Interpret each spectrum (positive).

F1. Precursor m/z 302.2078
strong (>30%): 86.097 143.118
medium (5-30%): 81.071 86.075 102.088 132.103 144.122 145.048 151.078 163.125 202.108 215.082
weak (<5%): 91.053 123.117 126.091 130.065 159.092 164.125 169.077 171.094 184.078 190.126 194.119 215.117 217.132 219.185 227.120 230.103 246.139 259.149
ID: C14H28N3O4+; most likely C14H27N3O4 as [M+H]+. No structure assigned. (p = 0.95). Retention 201 s.

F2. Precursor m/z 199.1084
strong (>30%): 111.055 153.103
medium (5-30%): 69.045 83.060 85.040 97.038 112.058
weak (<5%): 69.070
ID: Peaks explained: 153.103 C8H13N2O+, 111.055 C5H7N2O+, 85.040 C3H5N2O+, 83.060 C4H7N2+. C9H15N2O3+; most likely C9H14N2O3 as [M+H]+. No structure assigned. Class: Carboxylic acids and derivatives. (p = 0.90). Retention 202 s.
Ranked candidates for C9H14N2O3 [M+H]+: 2-[(2-isocyanoacetyl)amino]-4-methylpentanoic acid, [C-]#[N+]CC(=O)NC(CC(C)C)C(=O)O: 0.24; 4-methyl-2-(2-oxo-1H-imidazol-3-yl)pentanoic acid, CC(C)CC(C(=O)O)n1cc[nH]c1=O: 0.07; something else: 0.69

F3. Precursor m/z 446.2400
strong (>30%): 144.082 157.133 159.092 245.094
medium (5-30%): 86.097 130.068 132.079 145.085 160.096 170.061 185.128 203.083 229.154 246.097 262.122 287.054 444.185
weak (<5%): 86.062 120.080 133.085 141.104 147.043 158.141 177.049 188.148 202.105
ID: Fragments: 245.094 C13H13N2O3+, 159.092 C10H11N2+, 157.133 C8H17N2O+, 144.082 C10H10N+. C22H32N5O5+; most likely C22H31N5O5 as [M+H]+. No structure assigned. Class: Polypeptides. (p = 0.98). Retention 205 s.
Ranked candidates for C22H31N5O5 [M+H]+: CC(C)CC(NC(=O)C(C)N)C(=O)NC(Cc1c[nH]c2ccccc12)C(=O)NCC(=O)O (in silico): 0.07; CCC(C)C(NC(=O)C(C)N)C(=O)NC(Cc1c[nH]c2ccccc12)C(=O)NCC(=O)O (in silico): 0.03; something else: 0.90

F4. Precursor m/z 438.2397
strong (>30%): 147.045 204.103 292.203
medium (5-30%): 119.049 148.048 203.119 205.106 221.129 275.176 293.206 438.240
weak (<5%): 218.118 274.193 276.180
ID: Dicoumaroyl Spermidine, C25H31N3O4, [M+H]+, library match (level 2). SMILES O=C(C=Cc1ccc(O)cc1)NCCCCNCCCNC(=O)C=Cc1ccc(O)cc1 A positional isomer or stereoisomer could give the same spectrum. Compound class: Benzenoids > Benzene and substituted derivatives. Retention 207 s.

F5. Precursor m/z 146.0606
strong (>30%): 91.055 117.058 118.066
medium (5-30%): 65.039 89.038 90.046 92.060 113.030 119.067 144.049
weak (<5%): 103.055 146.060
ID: Assigned ions: 118.066 C8H8N+, 91.055 C7H7+, 89.038 C7H5+. The ion is C9H8NO+. (p = 1.00). Retention 208 s.

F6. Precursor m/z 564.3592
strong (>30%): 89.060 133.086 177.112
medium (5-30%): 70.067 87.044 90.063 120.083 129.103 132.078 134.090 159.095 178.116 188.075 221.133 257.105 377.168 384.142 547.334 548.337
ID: The ion is C24H54NO13+. Class: Organooxygen compounds. (p = 1.00). Retention 209 s.

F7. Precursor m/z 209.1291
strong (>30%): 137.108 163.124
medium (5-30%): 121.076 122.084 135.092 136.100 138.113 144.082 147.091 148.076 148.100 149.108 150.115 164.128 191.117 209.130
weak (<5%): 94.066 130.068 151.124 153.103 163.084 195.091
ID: The ion is C11H17N2O2+. (p = 0.99). Retention 213 s.

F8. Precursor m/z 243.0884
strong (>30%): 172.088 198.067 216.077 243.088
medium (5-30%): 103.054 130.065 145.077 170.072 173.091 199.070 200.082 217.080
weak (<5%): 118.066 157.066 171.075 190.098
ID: Peaks explained: 216.077 C11H10N3O2+, 198.067 C11H8N3O+, 172.088 C10H10N3+. Neutral formula C12H10N4O2 ([M+H]+); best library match lumichrome, SMILES Cc1cc2nc3[nH]c(=O)[nH]c(=O)c3nc2cc1C. Compound class: Organoheterocyclic compounds / Pteridines and derivatives. Retention 219 s.

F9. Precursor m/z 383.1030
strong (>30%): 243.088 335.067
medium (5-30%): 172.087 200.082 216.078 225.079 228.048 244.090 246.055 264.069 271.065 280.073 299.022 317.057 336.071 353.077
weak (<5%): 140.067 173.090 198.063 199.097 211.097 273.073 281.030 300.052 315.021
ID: Unknown. Retention 220 s.

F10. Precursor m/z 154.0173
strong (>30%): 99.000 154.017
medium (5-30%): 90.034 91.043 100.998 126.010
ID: C6H5ClN3+; most likely C6H4ClN3 as [M+H]+. No structure assigned. Class: Benzotriazoles. (p = 1.00). Retention 221 s.
Ranked candidates for C6H4ClN3 [M+H]+: 5-Chlorobenzotriazole, Clc1ccc2n[nH]nc2c1: 0.13; 1-Chlorobenzotriazole, Cln1nnc2ccccc21: 0.04; something else: 0.83

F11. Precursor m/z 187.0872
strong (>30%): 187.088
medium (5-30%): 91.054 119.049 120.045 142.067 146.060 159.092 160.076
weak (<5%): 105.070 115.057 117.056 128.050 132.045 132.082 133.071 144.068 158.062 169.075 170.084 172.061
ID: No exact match. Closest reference: Harmol, Cc1[nH]ccc2c1[nH]c1cc(=O)ccc12 ([M+H]+ 199.0866), shifted by -12.0000 (-C). 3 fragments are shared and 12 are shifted. Formula C11H10N2O, [M+H]+. The formula is firmer than the structure. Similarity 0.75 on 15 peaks. Retention 224 s.

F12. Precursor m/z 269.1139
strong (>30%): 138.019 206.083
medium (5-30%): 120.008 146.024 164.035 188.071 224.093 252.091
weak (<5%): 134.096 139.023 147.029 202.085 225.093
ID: The ion is C12H17N2O5+. (p = 0.99). Retention 239 s.

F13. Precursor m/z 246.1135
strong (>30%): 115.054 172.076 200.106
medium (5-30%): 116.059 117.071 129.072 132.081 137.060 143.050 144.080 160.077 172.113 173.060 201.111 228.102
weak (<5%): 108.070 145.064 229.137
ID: Fragment formulas: 173.060 C11H9O2+, 172.076 C11H10NO+, 132.081 C9H10N+, 115.054 C9H7+. The ion is C14H16NO3+. (p = 0.99). Retention 241 s.

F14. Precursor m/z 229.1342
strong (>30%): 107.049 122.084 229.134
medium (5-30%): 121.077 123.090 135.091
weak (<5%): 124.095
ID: C14H17N2O+; most likely C14H16N2O as [M+H]+. No structure assigned. (p = 1.00). Retention 247 s.

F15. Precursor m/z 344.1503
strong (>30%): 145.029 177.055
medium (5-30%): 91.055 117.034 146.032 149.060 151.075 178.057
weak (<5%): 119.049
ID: Fragment formulas: 177.055 C10H9O3+, 151.075 C9H11O2+, 145.029 C9H5O2+, 117.034 C8H5O+. Neutral formula C19H21NO5 ([M+H]+); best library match n-feruloyl-3-methoxytyramine, SMILES COc1cc(C=CC(O)=NCCc2ccc(O)c(OC)c2)ccc1O. A positional isomer or stereoisomer could give the same spectrum. (Phenylpropanoids and polyketides > Cinnamic acids and derivatives). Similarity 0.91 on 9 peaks. Retention 248 s.

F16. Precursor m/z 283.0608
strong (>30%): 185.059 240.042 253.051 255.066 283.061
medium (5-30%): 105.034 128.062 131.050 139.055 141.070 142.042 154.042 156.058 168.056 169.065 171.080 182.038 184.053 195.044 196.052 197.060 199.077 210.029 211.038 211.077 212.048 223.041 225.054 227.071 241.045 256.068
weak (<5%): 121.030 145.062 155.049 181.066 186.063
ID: Fragment formulas: 255.066 C15H11O4+, 253.051 C15H9O4+, 169.065 C12H9O+. The ion is C16H11O5+. (p = 0.99). Retention 274 s.

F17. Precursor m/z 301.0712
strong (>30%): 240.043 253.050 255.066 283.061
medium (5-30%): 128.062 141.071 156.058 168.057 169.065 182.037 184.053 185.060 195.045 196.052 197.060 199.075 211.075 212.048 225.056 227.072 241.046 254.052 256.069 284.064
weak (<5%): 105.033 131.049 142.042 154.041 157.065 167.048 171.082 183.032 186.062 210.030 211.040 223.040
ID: The ion is C16H13O6+. (p = 1.00). Retention 275 s.

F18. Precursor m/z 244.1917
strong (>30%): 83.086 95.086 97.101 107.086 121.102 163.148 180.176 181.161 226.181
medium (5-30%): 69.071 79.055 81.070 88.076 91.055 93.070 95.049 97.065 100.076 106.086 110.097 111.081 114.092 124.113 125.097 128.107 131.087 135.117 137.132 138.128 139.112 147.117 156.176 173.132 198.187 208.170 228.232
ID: Level 3: related to the [M+H]+ ion of Brassylic acid, O=C(O)CCCCCCCCCCCC(=O)O, with +HN -O (-0.9840 Da). (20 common, 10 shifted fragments) So [M+H]+ of C13H25NO3. The formula is firmer than the structure. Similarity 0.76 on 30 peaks. Retention 281 s.

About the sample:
Source given for the study: food metagenome
Acquired on: maXis
Preparation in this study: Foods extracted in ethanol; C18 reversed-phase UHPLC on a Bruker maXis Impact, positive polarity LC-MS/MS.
Material: food
Dose: 1x dilution
Method: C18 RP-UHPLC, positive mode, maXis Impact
Extract: ethanol
Data set: FOOD Project - Plate 1
